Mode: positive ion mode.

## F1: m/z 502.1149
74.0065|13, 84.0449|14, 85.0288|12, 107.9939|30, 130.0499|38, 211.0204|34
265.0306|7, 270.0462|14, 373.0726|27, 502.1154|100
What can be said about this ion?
C16H28N3O11S2+; most likely C16H27N3O11S2 as [M+H]+. No structure assigned. Class: Carboxylic acids and derivatives. Estimated probability 0.97. Eluted at 70 s.
Peaks:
502.1154 C16H28N3O11S2+ precursor
130.0499 C5H8NO3+
85.0288 C4H5O2+
84.0449 C4H6NO+
74.0065 C2H4NS+
Chance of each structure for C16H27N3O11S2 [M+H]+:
NC(CCC(=O)NC(CSSC1OC(CO)C(O)C(O)C1O)C(=O)NCC(=O)O)C(=O)O (in silico) (0.22)
other (0.78)

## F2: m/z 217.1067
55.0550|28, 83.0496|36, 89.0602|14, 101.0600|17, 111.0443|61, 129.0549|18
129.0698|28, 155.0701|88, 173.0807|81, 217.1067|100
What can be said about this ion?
Ion formula C10H17O5+; adduct and structure open. Estimated probability 0.99. Eluted at 62 s.
Peaks:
217.1067 C10H17O5+ precursor
173.0807 C8H13O4+ loss of C2H4O
155.0701 C8H11O3+ loss of C2H6O2
129.0549 C6H9O3+ loss of C4H8O2
111.0443 C6H7O2+
101.0600 C5H9O2+
89.0602 C4H9O2+
83.0496 C5H7O+
55.0550 C4H7+

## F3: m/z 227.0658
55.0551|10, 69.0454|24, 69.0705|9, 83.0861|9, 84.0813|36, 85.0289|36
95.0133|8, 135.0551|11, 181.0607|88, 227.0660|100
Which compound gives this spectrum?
Ion formula C9H11N2O5+; adduct and structure open. Estimated probability 0.94. Eluted at 66 s.
Peaks:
227.0660 C9H11N2O5+ precursor
181.0607 C8H9N2O3+ loss of CH2O2
135.0551 C7H7N2O+ loss of C2H4O4
95.0133 C5H3O2+
85.0289 C4H5O2+
83.0861 C6H11+
69.0705 C5H9+
69.0454 C3H5N2+
55.0551 C4H7+

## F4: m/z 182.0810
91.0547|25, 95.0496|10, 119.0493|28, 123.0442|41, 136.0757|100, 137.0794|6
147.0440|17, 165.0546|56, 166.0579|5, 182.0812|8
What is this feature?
Ion formula C9H12NO3+; adduct and structure open. Class: Carboxylic acids and derivatives. Estimated probability 1.00. Eluted at 72 s.
Peaks:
182.0812 C9H12NO3+ precursor
165.0546 C9H9O3+ loss of NH3
147.0440 C9H7O2+ loss of H2O + NH3
136.0757 C8H10NO+ loss of CH2O2
123.0442 C7H7O2+ loss of C2H5NO
119.0493 C8H7O+ loss of CH5NO2
95.0496 C6H7O+ loss of C3H5NO2
91.0547 C7H7+ loss of C2H5NO3

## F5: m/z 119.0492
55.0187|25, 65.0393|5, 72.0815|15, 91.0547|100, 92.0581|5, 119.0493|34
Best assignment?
Ion formula C8H7O+; adduct and structure open. Possibly formed in the source. Estimated probability 0.99. Eluted at 74 s.
Peaks:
119.0493 C8H7O+ precursor
91.0547 C7H7+ loss of CO
65.0393 C5H5+ loss of C3H2O
55.0187 C3H3O+ loss of C5H4

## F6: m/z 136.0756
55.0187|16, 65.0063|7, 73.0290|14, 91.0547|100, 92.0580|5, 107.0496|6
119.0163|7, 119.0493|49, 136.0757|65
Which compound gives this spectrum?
Ion formula C8H10NO+; adduct and structure open. Possibly formed in the source. Estimated probability 1.00. Eluted at 72 s.
Peaks:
136.0757 C8H10NO+ precursor
119.0493 C8H7O+ loss of NH3
107.0496 C7H7O+ loss of CH3N
91.0547 C7H7+ loss of CH3NO
55.0187 C3H3O+ loss of C5H7N

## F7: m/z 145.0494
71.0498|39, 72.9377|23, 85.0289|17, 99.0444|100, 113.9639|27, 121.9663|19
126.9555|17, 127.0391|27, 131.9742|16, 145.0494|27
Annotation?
Ion formula C6H9O4+; adduct and structure open. Estimated probability 1.00. Eluted at 62 s.
Peaks:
145.0494 C6H9O4+ precursor
127.0391 C6H7O3+ loss of H2O
99.0444 C5H7O2+ loss of CH2O2
85.0289 C4H5O2+ loss of C2H4O2
71.0498 C4H7O+ loss of C2H2O3

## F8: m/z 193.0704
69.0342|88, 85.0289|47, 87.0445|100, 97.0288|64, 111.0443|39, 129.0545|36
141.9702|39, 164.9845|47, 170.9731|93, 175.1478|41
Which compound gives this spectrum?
Ion formula C7H13O6+; adduct and structure open. Estimated probability 1.00. Eluted at 64 s.
Peaks:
129.0545 C6H9O3+ loss of CH2O2 + H2O
111.0443 C6H7O2+ loss of CH6O4
97.0288 C5H5O2+ loss of C2H8O4
87.0445 C4H7O2+
85.0289 C4H5O2+
69.0342 C4H5O+

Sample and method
Run type: pooled QC
Data set: MetaboLights MTBLS1550 - GNPS Metabolomics analysis identifies metabolites associated with systemic acquired resistance in Arabidopsis
Accession: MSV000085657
